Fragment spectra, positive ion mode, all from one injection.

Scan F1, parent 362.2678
HIGH, > 25 %: m/z 120.0809 [C8H10N+], 166.0859 [C9H12NO2+]
MID, 5–25 %: m/z 91.0534 [C7H7+], 103.0540 [C8H7+], 121.0832, 131.0470, 149.0625, 167.0880
LOW, ≤ 5 %: m/z 47.0238, 74.0601, 79.0509, 81.0695, 95.0841, 97.0998, 100.0402, 102.0542, 104.0557, 159.0627, 168.0997, 173.1314, 213.1710, 305.0821
Result: Ion C22H36NO3+, likely [M+H]+ of C22H35NO3; structure open. Estimated probability 0.92. Retention time: 7.4 min.
Possible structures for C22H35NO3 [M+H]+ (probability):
  3-phenyl-2-(tridecanoylamino)propanoic acid, CCCCCCCCCCCCC(=O)NC(Cc1ccccc1)C(=O)O (in silico) (7%)
  something else (93%)

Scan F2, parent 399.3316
HIGH, > 25 %: m/z 116.0713 [C5H10NO2+], 158.0912 [C6H12N3O2+], 175.1176 [C6H15N4O2+], 340.2855 [C20H38NO3+], 399.3309 [precursor]
MID, 5–25 %: m/z 84.0804 [C5H10N+], 109.0987, 112.0875 [C5H10N3+], 113.0704 [C5H9N2O+], 114.1032 [C5H12N3+], 115.0868 [C5H11N2O+], 129.1021 [C6H13N2O+], 130.0975 [C5H12N3O+], 133.9715, 159.0997, 176.1234, 224.2349 [C15H30N+], 242.2407, 339.3013 [C20H39N2O2+], 341.2852, 382.3075 [C21H40N3O3+], 383.3102
Result: Ion C21H43N4O3+, likely [M+H]+ of C21H42N4O3; structure open. Estimated probability 0.96. Retention time: 6.1 min.

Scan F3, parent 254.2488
HIGH, > 25 %: m/z 81.0706 [C6H9+], 83.0856 [C6H11+], 93.0703 [C7H9+], 95.0860 [C7H11+], 97.0652 [C6H9O+], 97.1021 [C7H13+], 100.0749 [C5H10NO+], 105.0691 [C8H9+], 107.0853 [C8H11+], 109.1011 [C8H13+], 111.0797 [C7H11O+], 114.0909 [C6H12NO+], 121.1015 [C9H13+], 135.1174 [C10H15+], 149.1318, 163.1482, 212.2365 [C14H30N+], 213.2391, 254.2485 [precursor]
MID, 5–25 %: m/z 86.0593 [C4H8NO+], 91.0543 [C7H7+], 125.0954 [C8H13O+]
Result: Composition C16H32NO+; not identified further. Estimated probability 0.99. Retention time: 7.4 min.

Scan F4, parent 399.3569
HIGH, > 25 %: m/z 84.0811 [C5H10N+], 129.1018 [C6H13N2O+], 130.0851 [C6H12NO2+], 399.3586 [precursor]
MID, 5–25 %: m/z 85.0645 [C5H9O+], 85.0849, 95.0857 [C7H11+], 97.1017 [C7H13+], 98.9867, 102.0904 [C5H12NO+], 109.1010 [C8H13+], 115.0841, 116.0680, 123.1173 [C9H15+], 147.1120 [C6H15N2O2+], 172.1362, 211.1662, 270.2777 [C17H36NO+], 296.2922 [C19H38NO+], 299.2606, 338.2683, 380.3135
Result: Ion C23H47N2O3+, likely [M+H]+ of C23H46N2O3; structure open. Estimated probability 0.99. Retention time: 6.6 min.
Possible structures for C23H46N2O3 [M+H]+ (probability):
  Lys-C17:0, CCCCCCCCCCCCCCCCC(=O)NC(CCCCN)C(=O)O (in silico) (13%)
  something else (87%)

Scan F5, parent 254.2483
HIGH, > 25 %: m/z 79.0556 [C6H7+], 91.0551 [C7H7+], 93.0704 [C7H9+], 95.0845 [C7H11+], 96.0852, 97.0651 [C6H9O+], 97.1008 [C7H13+], 100.0759 [C5H10NO+], 100.1131 [C6H14N+], 107.0840 [C8H11+], 109.1007 [C8H13+], 111.0800 [C7H11O+], 111.1159 [C8H15+], 114.0919 [C6H12NO+], 121.1012 [C9H13+], 123.1169 [C9H15+], 125.0939, 135.1155 [C10H15+], 139.1106 [C9H15O+], 212.2367 [C14H30N+]
MID, 5–25 %: m/z 83.0488 [C5H7O+], 112.0854
Result: Composition C16H32NO+; not identified further. Estimated probability 1.00. Retention time: 7.4 min.

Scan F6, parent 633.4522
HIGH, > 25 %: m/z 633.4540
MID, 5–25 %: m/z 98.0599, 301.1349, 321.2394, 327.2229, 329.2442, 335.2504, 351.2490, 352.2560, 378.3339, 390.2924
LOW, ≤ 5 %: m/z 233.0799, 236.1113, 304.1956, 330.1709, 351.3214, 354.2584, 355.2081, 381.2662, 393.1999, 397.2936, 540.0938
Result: No confident match or formula. Retention time: 8.0 min.

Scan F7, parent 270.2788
HIGH, > 25 %: m/z 270.2789 [precursor]
MID, 5–25 %: m/z 102.0914 [C5H12NO+]
LOW, ≤ 5 %: m/z 83.0856 [C6H11+], 88.0764 [C4H10NO+], 91.0533, 95.0865 [C7H11+], 97.1021 [C7H13+], 100.0741 [C5H10NO+], 103.0938, 107.0866 [C8H11+], 109.1009 [C8H13+], 111.0812 [C7H11O+], 116.1064 [C6H14NO+], 121.0994 [C9H13+], 139.1077, 144.1372 [C8H18NO+], 157.1034, 163.1102, 172.1684 [C10H22NO+], 200.2005 [C12H26NO+], 201.1663, 228.2320 [C14H30NO+]
Result: Composition C17H36NO+; not identified further. Estimated probability 0.98. Retention time: 8.3 min.

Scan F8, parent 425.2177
HIGH, > 25 %: m/z 185.0706 [C11H9N2O+], 212.0817 [C12H10N3O+], 213.0658 [C12H9N2O2+], 266.1281 [C16H16N3O+], 280.1442 [C17H18N3O+]
MID, 5–25 %: m/z 167.0599 [C11H7N2+], 186.0745, 195.0533, 248.1193 [C16H14N3+], 262.1321 [C17H16N3+], 267.1316, 281.1482, 294.1182, 308.1372 [C18H18N3O2+]
LOW, ≤ 5 %: m/z 95.0869, 126.1024, 167.1140, 248.0198, 249.1245 [C13H17N2O3+], 263.1421, 268.1355, 282.1492
Result: Ion C23H29N4O4+, likely [M+H]+ of C23H28N4O4; structure open. Class: Carboxylic acids and derivatives. Estimated probability 0.97. Retention time: 6.1 min.
Possible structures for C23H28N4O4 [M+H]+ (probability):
  CC(C)CC(NC(=O)c1cc2c(cn1)[nH]c1ccccc12)C(=O)NC(C(=O)O)C(C)C (22%)
  CCC(C)C(NC(=O)c1cc2c(cn1)[nH]c1ccccc12)C(=O)NC(C(=O)O)C(C)C (19%)
  something else (59%)

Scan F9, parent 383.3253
HIGH, > 25 %: m/z 84.0811 [C5H10N+], 110.0702, 129.1029 [C6H13N2O+], 130.0856 [C6H12NO2+], 147.1118 [C6H15N2O2+], 383.3210
MID, 5–25 %: m/z 83.0620 [C4H7N2+], 95.0865 [C7H11+], 99.0821 [C6H11O+], 102.0899 [C5H12NO+], 107.0579, 107.0826 [C3H11N2O2+], 112.0749 [C6H10NO+], 121.1023 [C9H13+], 131.0898, 137.0698 [C7H9N2O+], 156.0777, 157.0770, 157.1132, 237.2144, 365.3134 [C22H41N2O2+], 366.2980 [C22H40NO3+]
Result: Best ion formula, uncertain: C22H43N2O3+. Estimated probability 0.84. Retention time: 5.9 min.

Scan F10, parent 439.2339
HIGH, > 25 %: m/z 280.1436 [C17H18N3O+]
MID, 5–25 %: m/z 167.0617 [C11H7N2+], 183.1468, 185.0701 [C11H9N2O+], 212.0812 [C12H10N3O+], 213.0642, 214.0716, 262.1296, 281.1479, 283.1608, 308.1411, 437.1934
LOW, ≤ 5 %: m/z 82.9416, 86.0992, 116.0748, 156.0736, 169.9863, 195.0549 [C12H7N2O+], 203.0427, 263.1316, 309.1538 [C14H21N4O4+], 312.2252
Result: Ion C24H31N4O4+, likely [M+H]+ of C24H30N4O4; structure open. Class: Carboxylic acids and derivatives. Estimated probability 0.94. Retention time: 6.3 min.

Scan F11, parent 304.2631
HIGH, > 25 %: m/z 91.0549 [C7H7+], 131.0861 [C10H11+], 304.2623 [precursor]
MID, 5–25 %: m/z 88.0771 [C4H10NO+], 92.0585, 93.0696 [C7H9+], 95.0864 [C7H11+], 97.0657 [C6H9O+], 97.1008 [C7H13+], 105.0692 [C8H9+], 111.0822 [C7H11O+], 111.1156 [C8H15+], 114.0933 [C6H12NO+], 117.0688 [C9H9+], 119.0840 [C9H11+], 125.0954 [C8H13O+], 133.1009 [C10H13+], 135.1175 [C10H15+], 145.0981, 149.1280, 201.1649 [C15H21+], 287.2346 [C20H31O+]
Result: Best ion formula, uncertain: C20H34NO+. Estimated probability 0.69. Retention time: 7.8 min.

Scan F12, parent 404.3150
HIGH, > 25 %: m/z 120.0808 [C8H10N+], 166.0864 [C9H12NO2+]
MID, 5–25 %: m/z 121.0838
LOW, ≤ 5 %: m/z 95.0849 [C7H11+], 131.0511 [C9H7O+], 149.0624, 167.0865 [C13H11+]
Result: Putatively Phe-C16:0 (C25H41NO3, [M+H]+): c1ccc(CC(NC(=O)CCCCCCCCCCCCCCC)C(=O)O)cc1 The spectrum does not separate it from FA 16:0 amide of phenylalanine. Retention time: 8.5 min.

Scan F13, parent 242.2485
HIGH, > 25 %: m/z 242.2478 [precursor]
MID, 5–25 %: m/z 102.0911 [C5H12NO+], 116.1073 [C6H14NO+]
LOW, ≤ 5 %: m/z 86.0623, 88.0764 [C4H10NO+], 95.0850 [C7H11+], 103.0942, 107.0852 [C8H11+], 109.1002 [C8H13+], 111.1173 [C8H15+], 125.0911, 130.1228 [C7H16NO+], 131.1270, 135.1155, 144.1378 [C8H18NO+], 149.1325, 158.1540 [C9H20NO+], 172.1696 [C10H22NO+], 186.1825, 187.1880, 198.2234 [C13H28N+], 200.2003 [C12H26NO+]
Result: Ion C15H32NO+, likely [M+H]+ of C15H31NO; structure open. Estimated probability 0.95. Retention time: 7.5 min.

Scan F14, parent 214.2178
HIGH, > 25 %: m/z 214.2162 [precursor]
MID, 5–25 %: m/z 88.0761 [C4H10NO+], 102.0912 [C5H12NO+], 116.1069 [C6H14NO+]
LOW, ≤ 5 %: m/z 85.0645 [C5H9O+], 86.0955 [C5H12N+], 89.0786, 95.0874 [C7H11+], 97.0653 [C6H9O+], 97.1044, 100.0759 [C5H10NO+], 109.1009 [C8H13+], 111.0802 [C7H11O+], 114.0935, 121.1034, 128.1441 [C8H18N+], 130.1231 [C7H16NO+], 144.1374 [C8H18NO+], 158.1539 [C9H20NO+], 167.0585, 172.1668, 196.2073 [C13H26N+]
Result: Composition C13H28NO+; not identified further. Estimated probability 0.92. Retention time: 6.6 min.

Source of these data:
Source given for the study: environmental samples
Instrument: maXis
Preparation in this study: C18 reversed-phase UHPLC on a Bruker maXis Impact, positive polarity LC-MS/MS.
Sample metadata: setting: cave; material: bacterial isolate
Dataset: Cave Bacteria Metabolic Profiling
Tags: Cave Bacteria
Repository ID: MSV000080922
